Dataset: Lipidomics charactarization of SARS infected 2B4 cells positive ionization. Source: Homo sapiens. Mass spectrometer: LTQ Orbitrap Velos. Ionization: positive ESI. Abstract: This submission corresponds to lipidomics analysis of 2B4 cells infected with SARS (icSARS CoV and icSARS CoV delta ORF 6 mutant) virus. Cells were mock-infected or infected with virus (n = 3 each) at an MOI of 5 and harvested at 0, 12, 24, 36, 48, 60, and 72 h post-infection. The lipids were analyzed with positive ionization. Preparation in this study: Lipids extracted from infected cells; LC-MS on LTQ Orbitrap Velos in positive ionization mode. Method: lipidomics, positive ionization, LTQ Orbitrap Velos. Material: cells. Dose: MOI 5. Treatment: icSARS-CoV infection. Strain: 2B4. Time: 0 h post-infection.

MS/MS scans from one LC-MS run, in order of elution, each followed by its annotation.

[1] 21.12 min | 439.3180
177.090 [0.014] [C11H13O2+]
233.152 [0.201] [C15H21O2+]
266.283 [0.049]
267.286 [0.050]
284.293 [0.018]
285.297 [0.016]
327.196 [0.018]
353.245 [0.016] [C24H33O2+]
364.205 [0.008]
365.201 [0.105]
383.255 [0.144] [C25H35O3+]
439.318 [1.000] [C29H43O3+ precursor]
What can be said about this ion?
Ion C29H43O3+, likely [M+H]+ of C29H42O3; structure open.
Ranked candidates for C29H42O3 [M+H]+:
bis(3,5-ditert-butyl-4-hydroxyphenyl)methanone, CC(C)(C)c1cc(C(=O)c2cc(C(C)(C)C)c(O)c(C(C)(C)C)c2)cc(C(C)(C)C)c1O 0.24
(2,4-ditert-butylphenyl) 3,5-ditert-butyl-4-hydroxybenzoate, CC(C)(C)c1ccc(OC(=O)c2cc(C(C)(C)C)c(O)c(C(C)(C)C)c2)c(C(C)(C)C)c1 0.17
bis(2,5-ditert-butyl-4-hydroxyphenyl)methanone, CC(C)(C)c1cc(C(=O)c2cc(C(C)(C)C)c(O)cc2C(C)(C)C)c(C(C)(C)C)cc1O 0.05
bis(2,6-ditert-butyl-4-hydroxyphenyl)methanone, CC(C)(C)c1cc(O)cc(C(C)(C)C)c1C(=O)c1c(C(C)(C)C)cc(O)cc1C(C)(C)C 0.03
bis(2,3-ditert-butyl-4-hydroxyphenyl)methanone, CC(C)(C)c1c(O)ccc(C(=O)c2ccc(O)c(C(C)(C)C)c2C(C)(C)C)c1C(C)(C)C 0.03
none of these 0.48

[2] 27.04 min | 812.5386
91.054 [0.261] [C7H7+]
93.069 [0.164] [C7H9+]
95.085 [0.508] [C7H11+]
97.100 [0.109] [C7H13+]
105.069 [0.180] [C8H9+]
107.085 [0.094] [C8H11+]
109.100 [0.254] [C8H13+]
117.069 [0.112] [C9H9+]
119.085 [0.271] [C9H11+]
120.965 [0.161]
121.101 [0.168] [C9H13+]
123.116 [0.138] [C9H15+]
130.092 [0.062]
131.085 [0.080] [C10H11+]
133.100 [0.168] [C10H13+]
135.115 [0.074] [C10H15+]
145.099 [0.072]
154.042 [0.063]
155.009 [0.059] [C3H8O5P+]
161.132 [0.078] [C12H17+]
173.023 [0.069]
184.072 [1.000] [C5H15NO4P+]
185.074 [0.063]
203.178 [0.113] [C15H23+]
207.997 [0.317]
209.045 [0.065]
301.025 [0.066] [C15H10O5P+]
341.303 [0.884] [C21H41O3+]
347.889 [0.055]
354.296 [0.097]
393.072 [0.064] [C18H18O8P+]
501.092 [0.060]
538.855 [0.058]
Annotation?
Ion C44H79NO10P+, likely [M+H]+ of C44H78NO10P; structure open. Likely class: Glycerophospholipids.

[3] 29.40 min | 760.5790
183.994 [1.000]
496.305 [0.053]
522.308 [0.036]
575.484 [0.118]
606.608 [0.037]
619.560 [0.074]
742.572 [0.245] [C42H81NO7P+]
743.545 [0.032]
What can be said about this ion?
Lipid PE 37:1 (C42H82NO8P, [M+H]+); chains and positions are not fixed.

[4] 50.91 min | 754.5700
363.288 [0.316] [C23H39O3+]
364.245 [0.119] [C21H34NO4+]
391.407 [0.058]
392.294 [1.000] [C27H38NO+]
393.260 [0.095]
394.277 [0.048]
613.553 [0.259] [C41H73O3+]
736.574 [0.167]
What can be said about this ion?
Ion C43H81NO7P+, likely [M+H]+ of C43H80NO7P; structure open.

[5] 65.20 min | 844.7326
184.017 [0.143]
521.453 [0.133] [C33H61O4+]
545.468 [0.296]
547.465 [0.211]
549.479 [0.354]
571.500 [0.200]
573.485 [0.448] [C37H65O4+]
575.498 [0.166]
599.499 [0.305] [C39H67O4+]
601.539 [0.089] [C36H73O6+]
603.536 [0.044]
627.555 [0.031]
659.622 [0.160]
703.700 [0.035]
809.704 [0.176]
826.871 [0.068]
827.718 [1.000]
828.484 [0.044]
What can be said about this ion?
triacylglycerol; TG 50:4; C53H94O6; [M+NH4]+.

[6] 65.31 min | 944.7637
269.140 [0.041]
311.167 [0.039]
313.224 [0.238]
597.562 [0.056]
599.501 [1.000] [C39H67O4+]
600.127 [0.032]
601.659 [0.052]
623.512 [0.773]
625.499 [0.040]
671.503 [0.174]
909.782 [0.040]
927.761 [0.540] [C61H101NO5+•]
Best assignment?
The ion is C61H102NO6+.

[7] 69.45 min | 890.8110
563.518 [0.088]
577.511 [0.484]
589.535 [0.072] [C35H73O6+]
591.530 [1.000] [C38H71O4+]
592.236 [0.039]
603.542 [0.282]
605.561 [0.093]
617.556 [0.352]
873.810 [0.225] [C56H107NO5+•]
Which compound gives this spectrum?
The ion is C56H108NO6+.

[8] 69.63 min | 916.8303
577.539 [0.041]
589.515 [0.144] [C38H69O4+]
591.529 [0.035]
603.528 [0.511]
615.611 [0.033]
617.547 [1.000] [C40H73O4+]
631.554 [0.117]
634.530 [0.049]
643.551 [0.047]
899.803 [0.375] [C58H107O6+]
Identity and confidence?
triacylglycerol; TG 55:3; C58H106O6; [M+NH4]+. Only the total of carbons and double bonds is known.
